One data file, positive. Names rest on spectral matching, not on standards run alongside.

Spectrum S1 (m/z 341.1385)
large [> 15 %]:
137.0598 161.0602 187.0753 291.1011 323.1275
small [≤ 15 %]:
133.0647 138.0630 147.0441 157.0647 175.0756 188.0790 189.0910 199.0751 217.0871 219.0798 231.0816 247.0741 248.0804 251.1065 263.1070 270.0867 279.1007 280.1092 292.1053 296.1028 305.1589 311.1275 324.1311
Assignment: The ion is C20H21O5+. Estimated probability 1.00. Observed at 130 s.
Peak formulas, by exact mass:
- 133.0647: C9H9O+
- 137.0598: C8H9O2+
- 161.0602: C10H9O2+ (loss of C10H12O3)
- 175.0756: C11H11O2+ (loss of C9H10O3)
- 187.0753: C12H11O2+ (loss of C8H10O3)
- 189.0910: C12H13O2+ (loss of C8H8O3)
- 217.0871: C13H13O3+ (loss of C7H8O2)
- 251.1065: C17H15O2+ (loss of C3H6O3)
- 263.1070: C18H15O2+ (loss of C2H6O3)
- 279.1007: C18H15O3+ (loss of C2H6O2)
- 291.1011: C19H15O3+ (loss of CH6O2)
- 311.1275: C19H19O4+ (loss of CH2O)
- 323.1275: C20H19O4+ (loss of H2O)

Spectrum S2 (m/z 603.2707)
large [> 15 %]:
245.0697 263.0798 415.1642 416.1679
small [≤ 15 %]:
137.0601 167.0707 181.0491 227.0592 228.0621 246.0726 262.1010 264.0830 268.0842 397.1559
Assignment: Unknown. Observed at 165 s.

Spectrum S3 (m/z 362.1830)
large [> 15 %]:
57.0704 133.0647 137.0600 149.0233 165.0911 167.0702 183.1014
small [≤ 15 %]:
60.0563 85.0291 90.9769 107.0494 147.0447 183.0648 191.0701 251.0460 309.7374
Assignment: Unassigned. Observed at 97 s.

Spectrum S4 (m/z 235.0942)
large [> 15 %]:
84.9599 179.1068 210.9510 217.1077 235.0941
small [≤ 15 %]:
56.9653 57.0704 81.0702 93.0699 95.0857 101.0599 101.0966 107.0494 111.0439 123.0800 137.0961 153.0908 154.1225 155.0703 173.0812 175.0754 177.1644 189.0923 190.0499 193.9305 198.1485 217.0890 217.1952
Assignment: The ion is C11H16NaO4+. This ion alone may not settle the call. Estimated probability 0.98. Observed at 106 s.
Peak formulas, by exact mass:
- 57.0704: C4H9+ (loss of C7H7NaO4)
- 81.0702: C6H9+ (loss of C5H7NaO4)
- 93.0699: C7H9+ (loss of C4H7NaO4)
- 95.0857: C7H11+ (loss of C4H5NaO4)
- 101.0599: C5H9O2+ (loss of C6H7NaO2)
- 101.0966: C6H13O+ (loss of C5H3NaO3)
- 107.0494: C7H7O+ (loss of C4H9NaO3)
- 111.0439: C6H7O2+ (loss of C5H9NaO2)
- 123.0800: C8H11O+ (loss of C3H5NaO3)
- 137.0961: C9H13O+ (loss of C2H3NaO3)
- 153.0908: C9H13O2+ (loss of C2H3NaO2)
- 155.0703: C8H11O3+ (loss of C3H5NaO)
- 173.0812: C8H13O4+ (loss of C3H3Na)
- 175.0754: C11H11O2+ (loss of H5NaO2)
- 235.0941: C11H16NaO4+ precursor

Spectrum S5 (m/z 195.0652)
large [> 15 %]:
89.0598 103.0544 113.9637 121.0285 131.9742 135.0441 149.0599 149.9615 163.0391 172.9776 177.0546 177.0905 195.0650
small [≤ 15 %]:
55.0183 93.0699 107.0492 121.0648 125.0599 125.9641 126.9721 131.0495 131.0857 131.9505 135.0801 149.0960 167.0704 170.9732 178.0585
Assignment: The ion is C10H11O4+. Estimated probability 1.00. Observed at 131 s.
Peak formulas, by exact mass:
- 55.0183: C3H3O+ (loss of C7H8O3)
- 93.0699: C7H9+ (loss of C3H2O4)
- 103.0544: C8H7+ (loss of C2H4O4)
- 107.0492: C7H7O+ (loss of C3H4O3)
- 121.0285: C7H5O2+ (loss of C3H6O2)
- 121.0648: C8H9O+ (loss of C2H2O3)
- 125.0599: C7H9O2+ (loss of C3H2O2)
- 131.0495: C9H7O+ (loss of CH2O2 + H2O)
- 135.0441: C8H7O2+ (loss of C2H4O2)
- 149.0599: C9H9O2+ (loss of CH2O2)
- 163.0391: C9H7O3+ (loss of CH4O)
- 167.0704: C9H11O3+ (loss of CO)
- 177.0546: C10H9O3+ (loss of H2O)
- 195.0650: C10H11O4+ precursor

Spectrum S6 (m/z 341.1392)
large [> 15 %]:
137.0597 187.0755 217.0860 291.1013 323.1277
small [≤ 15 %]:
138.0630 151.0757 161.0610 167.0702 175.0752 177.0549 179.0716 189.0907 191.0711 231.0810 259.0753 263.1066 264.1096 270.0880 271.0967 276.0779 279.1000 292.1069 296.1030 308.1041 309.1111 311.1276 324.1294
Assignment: The ion is C20H21O5+. Estimated probability 1.00. Observed at 142 s.
Peak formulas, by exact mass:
- 137.0597: C8H9O2+
- 175.0752: C11H11O2+ (loss of C9H10O3)
- 187.0755: C12H11O2+ (loss of C8H10O3)
- 189.0907: C12H13O2+ (loss of C8H8O3)
- 217.0860: C13H13O3+ (loss of C7H8O2)
- 263.1066: C18H15O2+ (loss of C2H6O3)
- 291.1013: C19H15O3+ (loss of CH6O2)
- 311.1276: C19H19O4+ (loss of CH2O)
- 323.1277: C20H19O4+ (loss of H2O)

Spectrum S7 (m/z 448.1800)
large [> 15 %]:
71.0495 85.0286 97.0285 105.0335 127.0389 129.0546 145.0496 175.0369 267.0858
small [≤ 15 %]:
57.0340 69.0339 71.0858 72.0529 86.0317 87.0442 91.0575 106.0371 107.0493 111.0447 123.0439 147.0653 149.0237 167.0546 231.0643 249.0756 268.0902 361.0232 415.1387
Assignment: C19H30NO11+; most likely C19H26O11 as [M+NH4]+. No structure assigned. Estimated probability 0.97. Observed at 103 s.
Peak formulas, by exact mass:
- 57.0340: C3H5O+
- 69.0339: C4H5O+
- 71.0495: C4H7O+
- 85.0286: C4H5O2+
- 97.0285: C5H5O2+
- 105.0335: C7H5O+
- 123.0439: C7H7O2+
- 127.0389: C6H7O3+
- 129.0546: C6H9O3+
- 145.0496: C6H9O4+
- 147.0653: C6H11O4+
- 149.0237: C8H5O3+
- 267.0858: C13H15O6+ (loss of C6H15NO5)

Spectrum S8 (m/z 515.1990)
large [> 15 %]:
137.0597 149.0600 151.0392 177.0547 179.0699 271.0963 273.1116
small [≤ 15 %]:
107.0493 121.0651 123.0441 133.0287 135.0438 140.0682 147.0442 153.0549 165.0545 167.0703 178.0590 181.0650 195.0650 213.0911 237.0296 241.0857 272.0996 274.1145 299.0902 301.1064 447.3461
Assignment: No annotation. Observed at 153 s.

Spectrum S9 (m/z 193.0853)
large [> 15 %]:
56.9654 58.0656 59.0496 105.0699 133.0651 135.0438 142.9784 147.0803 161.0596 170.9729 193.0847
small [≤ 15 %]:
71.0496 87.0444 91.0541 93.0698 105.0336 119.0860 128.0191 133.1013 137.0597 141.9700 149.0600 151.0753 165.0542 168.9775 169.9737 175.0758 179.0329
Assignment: The ion is C11H13O3+. Estimated probability 1.00. Observed at 104 s.
Peak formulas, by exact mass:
- 59.0496: C3H7O+ (loss of C8H6O2)
- 71.0496: C4H7O+ (loss of C7H6O2)
- 87.0444: C4H7O2+ (loss of C7H6O)
- 91.0541: C7H7+ (loss of C4H6O3)
- 93.0698: C7H9+ (loss of C4H4O3)
- 105.0336: C7H5O+ (loss of C4H8O2)
- 105.0699: C8H9+ (loss of C3H4O3)
- 119.0860: C9H11+ (loss of C2H2O3)
- 133.0651: C9H9O+ (loss of C2H4O2)
- 135.0438: C8H7O2+ (loss of C3H6O)
- 137.0597: C8H9O2+ (loss of C3H4O)
- 147.0803: C10H11O+ (loss of CH2O2)
- 149.0600: C9H9O2+ (loss of C2H4O)
- 151.0753: C9H11O2+ (loss of C2H2O)
- 161.0596: C10H9O2+ (loss of CH4O)
- 165.0542: C9H9O3+ (loss of C2H4)
- 175.0758: C11H11O2+ (loss of H2O)
- 193.0847: C11H13O3+ precursor

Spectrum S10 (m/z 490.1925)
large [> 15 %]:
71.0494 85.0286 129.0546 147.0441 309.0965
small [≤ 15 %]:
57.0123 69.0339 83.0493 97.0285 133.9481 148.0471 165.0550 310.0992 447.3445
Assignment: C21H32NO12+; most likely C21H28O12 as [M+NH4]+. No structure assigned. Class: Cinnamic acids and derivatives. Estimated probability 1.00. Observed at 108 s.
Peak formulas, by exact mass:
- 71.0494: C4H7O+
- 85.0286: C4H5O2+
- 129.0546: C6H9O3+
- 147.0441: C9H7O2+
- 165.0550: C9H9O3+
- 309.0965: C15H17O7+ (loss of C6H15NO5)

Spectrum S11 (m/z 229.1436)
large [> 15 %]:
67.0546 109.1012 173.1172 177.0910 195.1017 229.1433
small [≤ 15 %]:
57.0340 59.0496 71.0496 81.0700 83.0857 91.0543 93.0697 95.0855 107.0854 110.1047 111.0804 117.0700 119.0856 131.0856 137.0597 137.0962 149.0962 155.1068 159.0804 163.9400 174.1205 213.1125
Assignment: C12H21O4+; most likely C12H20O4 as [M+H]+. No structure assigned. Estimated probability 0.92. Observed at 155 s.
Peak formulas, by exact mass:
- 57.0340: C3H5O+ (loss of C9H16O3)
- 67.0546: C5H7+ (loss of C7H14O4)
- 71.0496: C4H7O+ (loss of C8H14O3)
- 81.0700: C6H9+ (loss of C6H12O4)
- 83.0857: C6H11+ (loss of C6H10O4)
- 91.0543: C7H7+ (loss of C5H14O4)
- 93.0697: C7H9+ (loss of C5H12O4)
- 95.0855: C7H11+ (loss of C5H10O4)
- 109.1012: C8H13+ (loss of C4H8O4)
- 111.0804: C7H11O+ (loss of C5H10O3)
- 117.0700: C9H9+ (loss of C3H12O4)
- 119.0856: C9H11+ (loss of C3H10O4)
- 131.0856: C10H11+ (loss of C2H10O4)
- 137.0962: C9H13O+ (loss of C3H8O3)
- 149.0962: C10H13O+ (loss of C2H8O3)
- 155.1068: C9H15O2+ (loss of C3H6O2)
- 159.0804: C11H11O+ (loss of CH10O3)
- 173.1172: C9H17O3+ (loss of C3H4O)
- 177.0910: C11H13O2+ (loss of CH8O2)
- 195.1017: C11H15O3+ (loss of CH6O)
- 213.1125: C11H17O4+ (loss of CH4)
- 229.1433: C12H21O4+ precursor

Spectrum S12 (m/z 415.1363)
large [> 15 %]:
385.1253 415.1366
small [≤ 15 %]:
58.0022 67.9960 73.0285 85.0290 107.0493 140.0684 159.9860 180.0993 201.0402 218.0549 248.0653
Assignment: C20H24NaO8+; most likely C20H24O8 as [M+Na]+. No structure assigned. Estimated probability 0.97. Observed at 141 s.
Peak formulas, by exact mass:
- 73.0285: C3H5O2+
- 85.0290: C4H5O2+
- 107.0493: C7H7O+
- 201.0402: C8H9O6+
- 218.0549: C10H11NaO4+•
- 248.0653: C11H13NaO5+•
- 385.1253: C19H22NaO7+ (loss of CH2O)
- 415.1366: C20H24NaO8+ precursor

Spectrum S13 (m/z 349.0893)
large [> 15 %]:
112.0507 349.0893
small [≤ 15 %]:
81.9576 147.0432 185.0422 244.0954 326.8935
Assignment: C15H18NaO8+; most likely C15H18O8 as [M+Na]+. No structure assigned. Estimated probability 0.99. Observed at 95 s.
Peak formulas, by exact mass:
- 147.0432: C9H7O2+
- 185.0422: C6H10NaO5+ (loss of C9H8O3)
- 244.0954: C11H16O6+•
- 349.0893: C15H18NaO8+ precursor
Structure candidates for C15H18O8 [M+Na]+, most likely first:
- Coumaroyl Hexoside, O=C(C=Cc1ccc(O)cc1)OC1OC(CO)C(O)C(O)C1O, p=7%
- O=C(C=Cc1ccc(O)cc1)OC1C(O)C(O)C(O)C(O)C1O, p=6%
- 3-O-(cis-4-coumaroyl)-glucopyranose, O=C(C=Cc1ccc(O)cc1)OC1C(O)C(O)OC(CO)C1O, p=4%
- O=C(O)C=Cc1ccc(OC2OC(CO)C(O)C(O)C2O)cc1, p=4%
- not listed, p=79%

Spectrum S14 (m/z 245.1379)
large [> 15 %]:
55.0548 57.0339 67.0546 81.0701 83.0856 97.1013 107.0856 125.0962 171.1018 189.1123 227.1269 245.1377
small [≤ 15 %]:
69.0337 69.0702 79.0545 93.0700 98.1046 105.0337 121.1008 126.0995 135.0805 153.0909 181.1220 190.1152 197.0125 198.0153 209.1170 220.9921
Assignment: The ion is C12H21O5+. Estimated probability 0.99. Observed at 152 s.
Peak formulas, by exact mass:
- 55.0548: C4H7+ (loss of C8H14O5)
- 57.0339: C3H5O+ (loss of C9H16O4)
- 67.0546: C5H7+ (loss of C7H14O5)
- 69.0337: C4H5O+ (loss of C8H16O4)
- 69.0702: C5H9+ (loss of C7H12O5)
- 79.0545: C6H7+ (loss of C6H14O5)
- 81.0701: C6H9+ (loss of C6H12O5)
- 83.0856: C6H11+ (loss of C6H10O5)
- 93.0700: C7H9+ (loss of C5H12O5)
- 97.1013: C7H13+ (loss of C5H8O5)
- 105.0337: C7H5O+ (loss of C5H16O4)
- 107.0856: C8H11+ (loss of C4H10O5)
- 121.1008: C9H13+ (loss of C3H8O5)
- 125.0962: C8H13O+ (loss of C4H8O4)
- 135.0805: C9H11O+ (loss of C3H10O4)
- 153.0909: C9H13O2+ (loss of C3H8O3)
- 171.1018: C9H15O3+ (loss of C3H6O2)
- 181.1220: C11H17O2+ (loss of CH2O2 + H2O)
- 189.1123: C9H17O4+ (loss of C3H4O)
- 209.1170: C12H17O3+ (loss of 2 H2O)
- 227.1269: C12H19O4+ (loss of H2O)
- 245.1377: C12H21O5+ precursor

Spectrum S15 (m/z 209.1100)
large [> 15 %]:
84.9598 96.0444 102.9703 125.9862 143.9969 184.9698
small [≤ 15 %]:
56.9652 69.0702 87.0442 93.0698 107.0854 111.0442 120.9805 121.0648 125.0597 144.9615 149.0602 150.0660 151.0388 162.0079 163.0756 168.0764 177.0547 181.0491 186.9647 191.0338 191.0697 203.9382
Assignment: No annotation. Observed at 87 s.

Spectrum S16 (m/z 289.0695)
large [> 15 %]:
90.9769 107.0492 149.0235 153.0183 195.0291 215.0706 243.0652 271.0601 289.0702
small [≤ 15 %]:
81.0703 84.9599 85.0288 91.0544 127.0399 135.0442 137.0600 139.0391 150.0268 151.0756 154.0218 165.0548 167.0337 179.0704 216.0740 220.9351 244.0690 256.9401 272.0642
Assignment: Level 2: Dihydrokaempferol | C15H12O6 | [M+H]+ | OC1C(=O)c2c(O)cc(O)cc2OC1c1ccc(O)cc1. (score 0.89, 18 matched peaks). Observed at 123 s.
Peak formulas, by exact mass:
- 107.0492: C7H7O+ (loss of C8H6O5)
- 127.0399: C6H7O3+ (loss of C9H6O3)
- 135.0442: C8H7O2+ (loss of C7H6O4)
- 139.0391: C7H7O3+ (loss of C8H6O3)
- 149.0235: C8H5O3+ (loss of C7H8O3)
- 153.0183: C7H5O4+ (loss of C8H8O2)
- 167.0337: C8H7O4+ (loss of C7H6O2)
- 195.0291: C9H7O5+ (loss of C6H6O)
- 215.0706: C13H11O3+ (loss of C2H2O3)
- 243.0652: C14H11O4+ (loss of CH2O2)
- 271.0601: C15H11O5+ (loss of H2O)
- 289.0702: C15H13O6+ precursor

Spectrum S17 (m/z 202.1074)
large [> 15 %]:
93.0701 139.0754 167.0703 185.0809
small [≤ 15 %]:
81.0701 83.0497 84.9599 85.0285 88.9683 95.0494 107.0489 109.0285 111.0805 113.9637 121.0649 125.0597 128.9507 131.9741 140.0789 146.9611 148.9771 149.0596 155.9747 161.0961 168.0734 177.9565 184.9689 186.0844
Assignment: C9H16NO4+; most likely C9H12O4 as [M+NH4]+. No structure assigned. Estimated probability 0.95. Observed at 54 s.
Peak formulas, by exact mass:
- 85.0285: C4H5O2+ (loss of C5H11NO2)
- 93.0701: C7H9+ (loss of C2H7NO4)
- 107.0489: C7H7O+ (loss of C2H9NO3)
- 111.0805: C7H11O+ (loss of C2H5NO3)
- 121.0649: C8H9O+ (loss of CH7NO3)
- 139.0754: C8H11O2+ (loss of CH5NO2)
- 149.0596: C9H9O2+ (loss of 2 H2O + NH3)
- 167.0703: C9H11O3+ (loss of H2O + NH3)
- 185.0809: C9H13O4+ (loss of NH3)
Structure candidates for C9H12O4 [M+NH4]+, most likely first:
- 6-(5-oxooxolan-2-yl)oxan-2-one, O=C1CCCC(C2CCC(=O)O2)O1, p=7%
- CC1(C2CCC(=O)O2)CCC(=O)O1 (in silico), p=3%
- not listed, p=90%

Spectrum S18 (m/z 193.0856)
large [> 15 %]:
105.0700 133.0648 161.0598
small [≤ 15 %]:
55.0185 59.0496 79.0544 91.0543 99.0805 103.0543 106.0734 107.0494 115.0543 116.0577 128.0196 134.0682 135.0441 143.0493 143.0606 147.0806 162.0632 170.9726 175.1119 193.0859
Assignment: The ion is C11H13O3+. Estimated probability 1.00. Observed at 131 s.
Peak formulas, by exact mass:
- 105.0700: C8H9+ (loss of C3H4O3)
- 115.0543: C9H7+ (loss of C2H6O3)
- 133.0648: C9H9O+ (loss of C2H4O2)
- 161.0598: C10H9O2+ (loss of CH4O)
- 193.0859: C11H13O3+ precursor

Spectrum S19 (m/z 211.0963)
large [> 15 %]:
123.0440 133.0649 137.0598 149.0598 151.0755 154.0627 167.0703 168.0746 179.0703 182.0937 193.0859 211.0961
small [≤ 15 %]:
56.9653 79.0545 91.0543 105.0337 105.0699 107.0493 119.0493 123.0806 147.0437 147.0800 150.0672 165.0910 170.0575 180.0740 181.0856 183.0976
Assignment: The ion is C11H15O4+. Estimated probability 1.00. Observed at 132 s.
Peak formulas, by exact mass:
- 79.0545: C6H7+ (loss of C5H8O4)
- 91.0543: C7H7+ (loss of C4H8O4)
- 105.0337: C7H5O+ (loss of C4H10O3)
- 105.0699: C8H9+ (loss of C3H6O4)
- 107.0493: C7H7O+ (loss of C4H8O3)
- 119.0493: C8H7O+ (loss of C3H8O3)
- 123.0440: C7H7O2+ (loss of C4H8O2)
- 123.0806: C8H11O+ (loss of C3H4O3)
- 133.0649: C9H9O+ (loss of C2H6O3)
- 137.0598: C8H9O2+ (loss of C3H6O2)
- 147.0437: C9H7O2+ (loss of C2H8O2)
- 147.0800: C10H11O+ (loss of CH2O2 + H2O)
- 149.0598: C9H9O2+ (loss of C2H6O2)
- 151.0755: C9H11O2+ (loss of C2H4O2)
- 154.0627: C8H10O3+•
- 165.0910: C10H13O2+ (loss of CH2O2)
- 167.0703: C9H11O3+ (loss of C2H4O)
- 179.0703: C10H11O3+ (loss of CH4O)
- 181.0856: C10H13O3+ (loss of CH2O)
- 182.0937: C10H14O3+•
- 193.0859: C11H13O3+ (loss of H2O)
- 211.0961: C11H15O4+ precursor

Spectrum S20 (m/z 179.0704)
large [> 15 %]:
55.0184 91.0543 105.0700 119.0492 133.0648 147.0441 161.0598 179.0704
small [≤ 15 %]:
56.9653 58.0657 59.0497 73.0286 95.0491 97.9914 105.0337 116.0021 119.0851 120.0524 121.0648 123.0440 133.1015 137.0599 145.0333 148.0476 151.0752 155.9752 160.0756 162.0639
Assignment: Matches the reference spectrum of Coniferyl aldehyde. Formula C10H10O3, ion [M+H]+, structure COc1cc(C=CC=O)ccc1O. Observed at 110 s.
Peak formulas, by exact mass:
- 55.0184: C3H3O+ (loss of C7H8O2)
- 91.0543: C7H7+ benzyl/tropylium
- 95.0491: C6H7O+ (loss of C4H4O2)
- 105.0700: C8H9+ (loss of C2H2O3)
- 119.0492: C8H7O+ (loss of C2H4O2)
- 121.0648: C8H9O+ (loss of C2H2O2)
- 123.0440: C7H7O2+ (loss of C3H4O)
- 133.0648: C9H9O+ (loss of CH2O2)
- 137.0599: C8H9O2+ (loss of C2H2O)
- 147.0441: C9H7O2+ coumaroyl acylium
- 151.0752: C9H11O2+ (loss of CO)
- 161.0598: C10H9O2+ (loss of H2O)
- 179.0704: C10H11O3+ precursor

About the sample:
Instrument: Q Exactive
Material: bedding
Run type: medium control
Project: ONR RatStudy
Keywords: Sleep Deprivation
